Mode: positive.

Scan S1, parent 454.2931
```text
98.9855	3%
155.0104	3%
216.0602	7%
282.2804	10%
283.2812	2%
313.2246	2%
313.2747	100% = C19H37O3+ loss of C2H8NO4P
314.2787	22%
315.2762	4%
393.2417	6% = C19H38O6P+ loss of C2H7NO
436.2830	21% = C21H43NO6P+ loss of H2O
437.2869	4%
451.2280	4%
452.2286	3%
454.2925	59% = C21H45NO7P+ (precursor)
```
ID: Fragments are those of a lysophosphatidylethanolamine. Mass fits LPE 16:0, C21H44NO7P, as [M+H]+. Elutes at 5.8 min.

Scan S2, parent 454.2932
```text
89.0597	3%
98.9814	3%
99.0784	3%
109.0888	3%
111.0850	3%
122.0641	3%
124.0149	4%
133.0847	3%
147.1158	3%
155.0119	3%
167.0913	3%
176.1431	3%
177.1137	7%
186.1193	3%
188.1240	3%
198.0527	3%
215.1838	4%
237.1425	3%
239.2324	6%
262.1253	3%
269.1183	3%
271.1554	3%
275.1936	3%
282.2781	19% = C18H36NO+ loss of C3H9O6P
283.2782	7%
313.2741	100% = C19H37O3+ loss of C2H8NO4P
314.2796	15%
317.1561	3%
373.2156	21%
391.1988	3%
393.2393	9% = C19H38O6P+ loss of C2H7NO
436.2809	21% = C21H43NO6P+ loss of H2O
437.2784	3%
451.2307	9%
452.2326	14%
454.2923	68% = C21H45NO7P+ (precursor)
```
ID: LPE 16:0, C21H44NO7P, [M+H]+; lysophosphatidylethanolamine by its class-specific fragments. Branching and the place of the chain on the backbone are not determined. Elutes at 5.8 min.

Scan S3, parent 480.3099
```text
81.0702	6% = C6H9+
111.1020	4%
121.1010	5% = C9H13+
124.0177	4%
133.0854	4%
159.1189	4%
170.9549	4%
177.1635	6% = C13H21+
184.0524	4%
195.1717	3%
198.0526	3%
216.0607	4%
289.1425	4%
291.7841	5%
308.2979	11%
309.2924	12%
339.2907	100% = C21H39O3+ loss of C2H8NO4P
340.2952	20%
341.2935	14%
359.2321	3%
361.2285	5%
371.2675	4%
389.0912	4%
393.7686	4%
411.1285	4%
419.2507	7%
449.1599	7%
452.2055	4%
454.1743	4%
462.2959	25% = C23H45NO6P+ loss of H2O
463.2976	9%
467.3610	4%
473.1912	4%
475.1493	4%
476.1422	5%
480.3091	70% = C23H47NO7P+ (precursor)
```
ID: LPE 18:1, C23H46NO7P, [M+H]+; lysophosphatidylethanolamine by its class-specific fragments. Double-bond position and branching are not determined. Elutes at 5.9 min.

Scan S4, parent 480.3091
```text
83.0857	2%
155.0119	3%
216.0621	6% = C5H15NO6P+
265.2493	3%
308.2957	16% = C20H38NO+ loss of C3H9O6P
309.3009	4%
339.2891	100% = C21H39O3+ loss of C2H8NO4P
340.2928	25%
419.2574	6% = C21H40O6P+ loss of C2H7NO
462.2986	29% = C23H45NO6P+ loss of H2O
463.3000	7%
480.3107	68% = C23H47NO7P+ (precursor)
```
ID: [M+H]+ of LPE 18:1, C23H46NO7P (rule-based lipid annotation). The chain is known only by its carbons and double bonds. Elutes at 5.9 min.

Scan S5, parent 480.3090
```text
81.0694	3%
95.0895	3%
121.1023	2%
155.0089	2%
198.0510	3%
216.0643	6%
308.2951	10% = C20H38NO+ loss of C3H9O6P
309.2972	3%
339.2891	100% = C21H39O3+ loss of C2H8NO4P
340.2934	20%
419.2582	7%
420.2617	4%
449.1771	2%
450.1629	2%
454.1771	2%
462.2984	26% = C23H45NO6P+ loss of H2O
463.3029	4%
480.3085	71% = C23H47NO7P+ (precursor)
```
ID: lysophosphatidylethanolamine; LPE 18:1; C23H46NO7P; [M+H]+. Elutes at 5.9 min.

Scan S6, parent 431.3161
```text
107.0861	2%
109.0998	2%
113.0588	2%
121.1018	4% = C9H13+
131.0915	2%
133.1019	5%
135.1174	2%
145.1010	2%
147.1175	7% = C11H15+
149.0915	2%
151.1110	2%
157.1012	11% = C12H13+
158.1044	2%
159.1176	6%
160.1197	2%
161.1344	2%
171.1174	4% = C13H15+
173.1327	3%
175.1114	3%
183.1191	2%
197.1317	3% = C15H17+
211.1498	6%
224.1569	2%
225.1606	2%
253.1950	34% = C19H25+ loss of C8H18O4
254.1975	5%
271.2060	69% = C19H27O+ loss of C8H16O3
272.2088	11%
283.2388	2%
355.2667	8%
356.2597	2%
413.3056	50% = C27H41O3+ loss of H2O
414.3068	15%
415.3074	1%
429.3133	2%
431.3162	100%
```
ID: Ion C27H43O4+, likely [M+H]+ of C27H42O4; structure open. Class: Steroids and steroid derivatives. Estimated probability 0.98. Elutes at 6.0 min.

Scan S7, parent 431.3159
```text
85.0642	2%
109.1019	2%
113.0591	3% = C6H9O2+
121.1011	4% = C9H13+
133.1013	6%
135.1173	2%
143.1065	2%
144.0913	2%
145.1023	4%
147.1159	7% = C11H15+
157.1011	9% = C12H13+
159.1157	4% = C12H15+
161.1306	2%
165.1267	2%
169.0986	2%
171.1180	4%
173.1334	3%
175.1120	5% = C12H15O+
177.1264	2%
224.1547	2%
225.1634	2%
251.1838	1%
253.1960	36% = C19H25+ loss of C8H18O4
254.1974	8%
271.2055	69% = C19H27O+ loss of C8H16O3
272.2086	11%
273.2167	3%
281.1921	1%
355.2634	10% = C24H35O2+ loss of C3H8O2
356.2695	2%
395.2850	1%
413.3055	50% = C27H41O3+ loss of H2O
414.3072	16%
415.3201	3%
429.2969	3%
431.3158	100% = C27H43O4+ (precursor)
```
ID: Ion formula C27H43O4+; adduct and structure open. Class: Steroids and steroid derivatives. Estimated probability 1.00. Elutes at 6.0 min.

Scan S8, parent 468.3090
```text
89.0597	4% = C4H9O2+
93.0695	3%
95.0889	4%
117.0909	4%
130.1007	5%
151.1148	3%
153.0433	3%
157.1070	4%
161.1058	3%
165.0322	3%
173.1284	4%
198.0514	7% = C5H13NO5P+
205.1925	3%
216.0663	6%
221.1410	4%
229.2027	3%
251.0504	5%
269.2371	4%
273.8276	4%
293.1446	7%
296.2901	8%
327.1217	4%
327.2889	100% = C20H39O3+ loss of C2H8NO4P
328.3005	20%
347.2217	9%
348.2254	6%
353.1569	11%
405.2234	6%
405.2641	4%
407.2466	18%
407.2899	5% = C21H44O5P+ loss of CH3NO2
450.2973	8% = C22H45NO6P+ loss of H2O
451.2946	3%
465.2819	7%
466.2653	4%
468.3095	41% = C22H47NO7P+ (precursor)
```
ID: LPE 17:0, C22H46NO7P, [M+H]+; lysophosphatidylethanolamine by its class-specific fragments. Elutes at 6.1 min.

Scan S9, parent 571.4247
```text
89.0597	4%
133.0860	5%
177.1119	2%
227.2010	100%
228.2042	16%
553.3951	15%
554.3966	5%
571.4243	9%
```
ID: No confident match or formula. Elutes at 6.3 min.

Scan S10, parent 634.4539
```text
85.1031	6%
89.0599	27% = C4H9O2+
103.0396	5% = C4H7O3+
119.0858	5% = C9H11+
121.0648	6% = C8H9O+
133.0851	27%
147.0782	7%
147.1161	10% = C11H15+
149.0971	3%
161.1322	6% = C12H17+
165.0895	9%
166.0970	5%
175.1488	3% = C13H19+
177.1130	19%
209.1180	5% = C12H17O3+
221.1396	4% = C13H19NO2+•
247.2054	12% = C17H27O+
248.2057	4%
257.2276	5%
291.2319	23% = C19H31O2+
335.2578	3% = C21H35O3+
457.2949	4%
459.2674	3%
518.3062	4% = C26H46O10+•
519.2945	3%
553.3033	8%
555.3480	3%
557.3373	6%
577.3361	7%
579.3083	7%
617.4284	21% = C33H61O10+ loss of NH3
618.4241	10%
619.4362	3%
631.4420	6%
632.4422	3%
634.4531	100% = C33H64NO10+ (precursor)
```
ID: [M+NH4]+ of C33H60O10: Nonoxynol-9, CCCCCCCCCc1ccc(OCCOCCOCCOCCOCCOCCOCCOCCOCCO)cc1, or an isomer much like it. Estimated probability 0.93. Elutes at 6.4 min.
Chance of each structure for C33H60O10 [M+NH4]+: 43% Nonoxynol-9, CCCCCCCCCc1ccc(OCCOCCOCCOCCOCCOCCOCCOCCOCCO)cc1; 8% CCCCCCC(C)(C)c1ccc(OCCOCCOCCOCCOCCOCCOCCOCCOCCO)cc1; 4% CCC(C)CC(C)(CC)c1ccc(OCCOCCOCCOCCOCCOCCOCCOCCOCCO)cc1; 45% none of these

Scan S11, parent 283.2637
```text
81.0694	22% = C6H9+
83.0853	38% = C6H11+
85.1010	15% = C6H13+ loss of C12H22O2
95.0857	25% = C7H11+ loss of C11H24O2
97.0637	21% = C6H9O+ loss of C12H26O
97.1014	47% = C7H13+ loss of C11H22O2
99.1159	13% = C7H15+ loss of C11H20O2
109.1019	22% = C8H13+ loss of C10H22O2
111.0814	29%
111.1177	28%
113.1322	11% = C8H17+ loss of C10H18O2
115.0756	12% = C6H11O2+ loss of C12H24
121.1024	20%
123.1168	16% = C9H15+ loss of C9H20O2
125.0993	24%
129.0918	17% = C7H13O2+ loss of C11H22
135.1170	29% = C10H15+ loss of C8H20O2
139.1114	34% = C9H15O+ loss of C9H20O
143.1044	13%
149.1329	24% = C11H17+ loss of C7H18O2
153.1279	29% = C10H17O+ loss of C8H18O
163.1482	22%
167.1416	32%
171.1387	18% = C10H19O2+ loss of C8H16
177.1653	27%
181.1599	24%
185.1547	12%
191.1792	17%
195.1753	26%
209.1911	15%
227.1982	13%
247.2430	87% = C18H31+ loss of 2 H2O
248.2464	16%
265.2537	100% = C18H33O+ loss of H2O
266.2577	36%
283.2623	24% = C18H35O2+ (precursor)
```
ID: Ion formula C18H35O2+; adduct and structure open. Estimated probability 1.00. Elutes at 6.4 min.

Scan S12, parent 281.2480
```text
79.0545	20% = C6H7+
81.0701	43% = C6H9+
83.0876	15%
91.0523	8%
95.0862	37% = C7H11+ loss of C11H22O2
97.0639	5% = C6H9O+ loss of C12H24O
97.1012	12% = C7H13+ loss of C11H20O2
99.0810	6% = C6H11O+ loss of C12H22O
107.0855	14% = C8H11+ loss of C10H22O2
108.0907	5%
109.1013	27% = C8H13+ loss of C10H20O2
111.1166	27% = C8H15+ loss of C10H18O2
119.0815	5%
121.0996	7%
123.1172	23% = C9H15+ loss of C9H18O2
125.1338	6%
127.1143	5%
133.1021	12%
135.1147	6%
141.1276	100% = C9H17O+ loss of C9H16O
142.1316	11%
147.1172	6% = C11H15+ loss of C7H18O2
150.1413	8%
151.1454	5%
163.1500	5%
169.1598	10%
179.1837	6%
181.1576	7% = C12H21O+ loss of C6H12O
197.1548	7%
219.2087	7%
235.2429	9% = C17H31+ loss of CH2O2
245.2252	14% = C18H29+ loss of 2 H2O
253.2520	35% = C17H33O+ loss of CO
254.2551	12%
263.2395	27%
281.2494	28% = C18H33O2+ (precursor)
```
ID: Ion formula C18H33O2+; adduct and structure open. Estimated probability 1.00. Elutes at 6.6 min.

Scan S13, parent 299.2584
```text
81.0699	9% = C6H9+
83.0859	11% = C6H11+
95.0855	7% = C7H11+
97.1014	13% = C7H13+
107.0843	4% = C8H11+ loss of C10H24O3
109.1013	7% = C8H13+ loss of C10H22O3
111.1171	9% = C8H15+ loss of C10H20O3
119.0848	2% = C9H11+ loss of C9H24O3
121.1014	2% = C9H13+ loss of C9H22O3
123.1161	10% = C9H15+ loss of C9H20O3
125.0955	2% = C8H13O+ loss of C10H22O2
125.1322	5% = C9H17+ loss of C9H18O3
133.1009	3%
137.1321	2% = C10H17+ loss of C8H18O3
139.1116	2% = C9H15O+ loss of C9H20O2
139.1480	3% = C10H19+ loss of C8H16O3
141.1279	37% = C9H17O+ loss of C9H18O2
142.1323	3%
161.1331	2% = C12H17+ loss of C6H18O3
165.1270	4%
169.1593	4% = C11H21O+ loss of C7H14O2
179.1428	2%
179.1805	3%
181.1597	3%
193.1619	3%
207.1750	3%
235.2400	3%
245.2270	12% = C18H29+ loss of 3 H2O
246.2270	2%
253.2528	22% = C17H33O+ loss of CH2O2
254.2560	4%
263.2369	18% = C18H31O+ loss of 2 H2O
264.2384	3%
281.2477	18% = C18H33O2+ loss of H2O
282.2534	5%
299.2582	100% = C18H35O3+ (precursor)
```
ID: Ion formula C18H35O3+; adduct and structure open. Class: Fatty Acyls. Estimated probability 1.00. Elutes at 6.6 min.

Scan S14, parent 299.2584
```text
81.0699	10% = C6H9+
83.0855	9% = C6H11+
95.0858	6% = C7H11+
97.1015	11% = C7H13+
107.0861	5% = C8H11+ loss of C10H24O3
109.1020	5%
111.1170	8% = C8H15+ loss of C10H20O3
123.1172	10% = C9H15+ loss of C9H20O3
125.1325	4% = C9H17+ loss of C9H18O3
133.1022	2%
137.0960	2% = C9H13O+ loss of C9H22O2
137.1342	2%
139.1485	3% = C10H19+ loss of C8H16O3
141.1278	33% = C9H17O+ loss of C9H18O2
147.1163	3% = C11H15+ loss of C7H20O3
149.1323	2% = C11H17+ loss of C7H18O3
161.1310	3%
163.1484	2% = C12H19+ loss of C6H16O3
165.1273	4%
169.1220	2% = C10H17O2+ loss of C8H18O
169.1598	3%
175.1478	3%
179.1440	3%
179.1794	3% = C13H23+ loss of C5H12O3
181.1590	4% = C12H21O+ loss of C6H14O2
193.1587	4%
235.2426	4% = C17H31+ loss of CH2O2 + H2O
245.2260	12% = C18H29+ loss of 3 H2O
246.2293	2%
253.2525	20% = C17H33O+ loss of CH2O2
254.2558	4%
263.2370	18% = C18H31O+ loss of 2 H2O
264.2443	3%
281.2483	22% = C18H33O2+ loss of H2O
282.2516	4%
299.2586	100% = C18H35O3+ (precursor)
```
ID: Ion C18H35O3+, likely [M+H]+ of C18H34O3; structure open. Class: Fatty Acyls. Estimated probability 0.89. Elutes at 6.6 min.
Chance of each structure for C18H34O3 [M+H]+: 26% 10-Oxooctadecanoic acid, CCCCCCCCC(=O)CCCCCCCCC(=O)O; 5% FA 18:1+1O, CCCCCCCCC1OC1CCCCCCCC(=O)O; 69% none of these

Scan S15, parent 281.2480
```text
79.0551	10%
81.0697	26% = C6H9+
83.0853	25% = C6H11+ loss of C12H22O2
85.0646	8% = C5H9O+ loss of C13H24O
95.0851	28% = C7H11+ loss of C11H22O2
97.1010	34% = C7H13+ loss of C11H20O2
107.0870	20%
109.1009	12% = C8H13+ loss of C10H20O2
111.0810	4% = C7H11O+ loss of C11H22O
111.1179	19%
119.0849	7% = C9H11+ loss of C9H22O2
121.1019	12% = C9H13+ loss of C9H20O2
123.1168	23% = C9H15+ loss of C9H18O2
124.1212	8%
125.1334	6%
133.1011	6%
137.1364	5%
139.1128	5%
141.1064	4%
141.1280	100% = C9H17O+ loss of C9H16O
142.1304	11%
147.1159	7% = C11H15+ loss of C7H18O2
151.1508	5%
161.1310	10%
163.1478	5% = C12H19+ loss of C6H14O2
165.1291	9%
169.1601	14%
175.1531	4%
179.1409	7%
179.1785	9% = C13H23+ loss of C5H10O2
235.2439	14%
245.2281	19%
246.2260	5%
253.2531	45% = C17H33O+ loss of CO
263.2381	22%
281.2483	30% = C18H33O2+ (precursor)
```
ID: Ion formula C18H33O2+; adduct and structure open. Estimated probability 1.00. Elutes at 6.6 min.

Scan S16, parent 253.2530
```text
81.0705	23% = C6H9+ loss of C11H24O
83.0853	5% = C6H11+ loss of C11H22O
85.0658	4%
87.0992	5%
95.0858	7% = C7H11+ loss of C10H22O
97.1073	4%
99.0876	5%
99.1196	4%
109.1007	14% = C8H13+ loss of C9H20O
111.0816	4%
123.1171	26% = C9H15+ loss of C8H18O
139.1504	3%
141.1280	79% = C9H17O+ loss of C8H16
142.1265	4%
152.1304	3%
173.1263	4%
179.1447	4%
179.1804	5%
181.1940	3%
183.1371	4%
228.9042	3%
235.2295	8%
253.2524	100% = C17H33O+ (precursor)
```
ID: Ion formula C17H33O+; adduct and structure open. Estimated probability 1.00. Elutes at 6.6 min.

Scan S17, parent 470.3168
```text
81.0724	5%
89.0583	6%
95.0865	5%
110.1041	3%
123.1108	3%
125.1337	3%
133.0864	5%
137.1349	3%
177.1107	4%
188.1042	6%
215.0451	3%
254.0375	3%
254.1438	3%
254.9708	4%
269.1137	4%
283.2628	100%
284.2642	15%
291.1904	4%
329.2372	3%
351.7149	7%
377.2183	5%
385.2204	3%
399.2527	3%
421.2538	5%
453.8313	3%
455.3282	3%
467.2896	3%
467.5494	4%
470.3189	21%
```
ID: Unassigned. Elutes at 7.4 min.

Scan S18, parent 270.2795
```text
83.0855	2% = C6H11+ loss of C11H25NO
84.0812	6% = C5H10N+ loss of C12H26O
85.1008	3% = C6H13+ loss of C11H23NO
99.0825	3%
111.1159	2% = C8H15+ loss of C9H21NO
113.0963	2% = C7H13O+ loss of C10H23N
189.1096	2%
214.1107	1%
235.8949	3%
253.1196	2%
270.2792	100% = C17H36NO+ (precursor)
```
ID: Ion formula C17H36NO+; adduct and structure open. Estimated probability 0.95. Elutes at 8.1 min.

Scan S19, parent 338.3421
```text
81.0696	3% = C6H9+
83.0856	5% = C6H11+
85.1020	1% = C6H13+
86.0598	2% = C4H8NO+
95.0860	3% = C7H11+
97.0667	2%
97.1013	6% = C7H13+
100.0769	3%
107.0856	2% = C8H11+
109.1003	2% = C8H13+
111.1165	2% = C8H15+
114.0921	4% = C6H12NO+
121.1005	3% = C9H13+
125.0986	1%
125.1330	2% = C9H17+
128.1078	1%
135.1189	4%
142.1221	2% = C8H16NO+ loss of C14H28
149.1343	3%
153.1290	2%
156.1374	2% = C9H18NO+ loss of C13H26
163.1481	2% = C12H19+ loss of C10H25NO
170.1541	2% = C10H20NO+ loss of C12H24
177.1642	1% = C13H21+ loss of C9H23NO
181.1631	1%
184.1706	2%
195.1723	1%
212.1990	2%
226.2151	2% = C14H28NO+ loss of C8H16
240.2326	2% = C15H30NO+ loss of C7H14
254.2508	1%
268.2684	2%
303.3046	4% = C22H39+ loss of H2O + NH3
321.3161	14% = C22H41O+ loss of NH3
322.3199	5%
338.3425	100% = C22H44NO+ (precursor)
```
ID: Ion C22H44NO+, likely [M+H]+ of C22H43NO; structure open. Class: Fatty Acyls. Estimated probability 0.97. Elutes at 8.3 min.

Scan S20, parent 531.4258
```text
87.0445	16% = C4H7O2+
108.0873	15%
109.1046	6%
117.0926	14%
118.0924	6%
121.0918	9%
147.1132	6%
171.1404	22%
172.1444	15%
175.1320	37% = C9H19O3+
199.1685	80% = C12H23O2+
200.1752	12%
204.1567	6%
210.1275	6%
219.2083	5%
227.2008	100% = C14H27O2+
228.1693	7%
228.2033	33%
230.2021	6%
233.1748	13% = C12H25O4+
240.2773	6%
255.2377	26%
266.2382	6%
291.2202	8%
311.2871	6%
312.2949	16%
318.2474	6%
426.3009	5%
508.3364	7%
514.4309	5%
522.3926	5%
528.3651	5%
528.4412	5%
529.3496	10%
529.4088	6%
529.5015	5%
```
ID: Ion formula C30H59O7+; adduct and structure open. Estimated probability 0.95. Elutes at 8.8 min.

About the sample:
Organism or sample type: Homo sapiens
Instrument: maXis impact HD
Preparation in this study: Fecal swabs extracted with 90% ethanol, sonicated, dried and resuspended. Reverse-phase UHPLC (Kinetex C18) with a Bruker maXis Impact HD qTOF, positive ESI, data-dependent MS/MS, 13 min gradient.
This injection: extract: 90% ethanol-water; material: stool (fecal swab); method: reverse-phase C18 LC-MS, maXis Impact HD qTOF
Title: American Gut Phase 1 - Metabolomics
MassIVE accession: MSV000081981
